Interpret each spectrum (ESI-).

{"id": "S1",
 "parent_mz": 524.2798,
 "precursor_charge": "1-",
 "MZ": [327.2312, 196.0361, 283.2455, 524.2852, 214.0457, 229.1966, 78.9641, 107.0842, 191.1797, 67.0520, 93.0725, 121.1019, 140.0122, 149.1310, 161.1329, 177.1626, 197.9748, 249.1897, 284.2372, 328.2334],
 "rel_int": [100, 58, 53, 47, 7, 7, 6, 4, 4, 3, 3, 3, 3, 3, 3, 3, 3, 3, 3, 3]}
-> LPE 22:6, C27H44NO7P, [M-H]-; lysophosphatidylethanolamine by its class-specific fragments. Retention time: 190 s.
Assigned peaks: m/z 229.1966 C17H25-; m/z 191.1797 C14H23-

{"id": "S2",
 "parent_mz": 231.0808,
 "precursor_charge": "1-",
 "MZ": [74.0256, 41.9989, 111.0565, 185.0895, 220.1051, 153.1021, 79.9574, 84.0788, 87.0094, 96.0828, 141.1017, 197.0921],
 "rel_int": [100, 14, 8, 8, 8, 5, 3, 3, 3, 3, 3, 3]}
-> Likely formula C9H16N2O3S ([M-H]-, ion C9H15N2O3S-). Confidence 0.91. Retention time: 190 s.
Possible structures for C9H16N2O3S [M-H]- (probability): CCCC1NC(C(=O)NCC(=O)O)CS1 (in silico) (0.09); CC(C)C1NC(C(=O)NCC(=O)O)CS1 (in silico) (0.05); CC1NC(C(=O)NCC(=O)O)C(C)(C)S1 (in silico) (0.03); none of these (0.83)
Assigned peaks: m/z 153.1021 C8H13N2O- (loss of CH2O2S); m/z 111.0565 C5H7N2O-; m/z 74.0256 C2H4NO2-; m/z 41.9989 CNO-

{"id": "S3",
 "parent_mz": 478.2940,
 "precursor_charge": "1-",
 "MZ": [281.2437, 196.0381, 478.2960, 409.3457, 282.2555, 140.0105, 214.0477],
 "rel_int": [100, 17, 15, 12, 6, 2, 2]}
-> LPE 18:1, C23H46NO7P, [M-H]- (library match). Retention time: 193 s.
Assigned peaks: m/z 478.2960 C23H45NO7P- precursor; m/z 214.0477 C5H13NO6P-; m/z 196.0381 C5H11NO5P-; m/z 140.0105 C2H7NO4P-

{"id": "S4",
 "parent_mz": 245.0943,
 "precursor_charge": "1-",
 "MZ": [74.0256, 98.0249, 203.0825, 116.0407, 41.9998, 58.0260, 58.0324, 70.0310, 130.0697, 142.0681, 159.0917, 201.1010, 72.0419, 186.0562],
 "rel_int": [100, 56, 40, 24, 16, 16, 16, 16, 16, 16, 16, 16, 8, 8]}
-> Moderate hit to N-Acetyltryptophan, CC(=O)NC(Cc1c[nH]c2ccccc12)C(=O)O; C13H14N2O3 as [M-H]-. The formula is firmer than the structure. Retention time: 195 s.
Assigned peaks: m/z 203.0825 C11H11N2O2- (loss of C2H2O); m/z 186.0562 C11H8NO2- (loss of C2H5NO); m/z 159.0917 C10H11N2- (loss of C3H2O3); m/z 98.0249 C4H4NO2-; m/z 74.0256 C2H4NO2-; m/z 70.0310 C3H4NO-; m/z 41.9998 CNO-

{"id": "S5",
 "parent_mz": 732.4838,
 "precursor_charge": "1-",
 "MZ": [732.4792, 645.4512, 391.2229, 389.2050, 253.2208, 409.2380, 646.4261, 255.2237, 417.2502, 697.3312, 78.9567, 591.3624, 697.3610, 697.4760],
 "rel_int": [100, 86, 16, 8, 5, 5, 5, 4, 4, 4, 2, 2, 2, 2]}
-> The ion is C38H71NO10P-. Confidence 1.00. Retention time: 197 s.
Assigned peaks: m/z 732.4792 C38H71NO10P- precursor; m/z 646.4261 C37H61NO6P- (loss of CH10O4); m/z 645.4512 C35H66O8P- (loss of C3H5NO2); m/z 391.2229 C19H36O6P-

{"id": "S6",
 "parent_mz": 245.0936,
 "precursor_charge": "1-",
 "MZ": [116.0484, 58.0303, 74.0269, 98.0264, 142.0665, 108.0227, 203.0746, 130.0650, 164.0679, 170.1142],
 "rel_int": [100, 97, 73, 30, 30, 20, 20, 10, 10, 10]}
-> N-Acetyltryptophan, C13H14N2O3, [M-H]-, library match (level 2). SMILES CC(=O)NC(Cc1c[nH]c2ccccc12)C(=O)O. Retention time: 197 s.
Assigned peaks: m/z 142.0665 C10H8N-; m/z 130.0650 C9H8N- (*Cc1c[nH]c2ccccc12); m/z 58.0303 C2H4NO-

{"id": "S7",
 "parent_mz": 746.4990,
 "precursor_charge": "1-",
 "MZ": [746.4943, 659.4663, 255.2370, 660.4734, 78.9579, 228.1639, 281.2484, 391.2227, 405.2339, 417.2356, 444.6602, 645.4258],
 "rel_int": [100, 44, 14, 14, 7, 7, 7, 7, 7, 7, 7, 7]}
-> Likely formula C39H74NO10P ([M-H]-, ion C39H73NO10P-). Likely class: Glycerophospholipids. Confidence 0.99. Retention time: 199 s.
Assigned peaks: m/z 746.4943 C39H73NO10P- precursor; m/z 659.4663 C36H68O8P- (loss of C3H5NO2); m/z 645.4258 C38H62O6P-; m/z 391.2227 C19H36O6P-; m/z 281.2484 C18H33O2-; m/z 78.9579 O3P-

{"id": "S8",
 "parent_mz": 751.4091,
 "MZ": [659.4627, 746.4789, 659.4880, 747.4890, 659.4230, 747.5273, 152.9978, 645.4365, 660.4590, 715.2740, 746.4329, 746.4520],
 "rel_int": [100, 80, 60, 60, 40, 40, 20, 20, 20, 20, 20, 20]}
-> Not annotated. Retention time: 199 s.

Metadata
Species: Homo sapiens
MS platform: ABI Sciex 6600 TripleTOF
Preparation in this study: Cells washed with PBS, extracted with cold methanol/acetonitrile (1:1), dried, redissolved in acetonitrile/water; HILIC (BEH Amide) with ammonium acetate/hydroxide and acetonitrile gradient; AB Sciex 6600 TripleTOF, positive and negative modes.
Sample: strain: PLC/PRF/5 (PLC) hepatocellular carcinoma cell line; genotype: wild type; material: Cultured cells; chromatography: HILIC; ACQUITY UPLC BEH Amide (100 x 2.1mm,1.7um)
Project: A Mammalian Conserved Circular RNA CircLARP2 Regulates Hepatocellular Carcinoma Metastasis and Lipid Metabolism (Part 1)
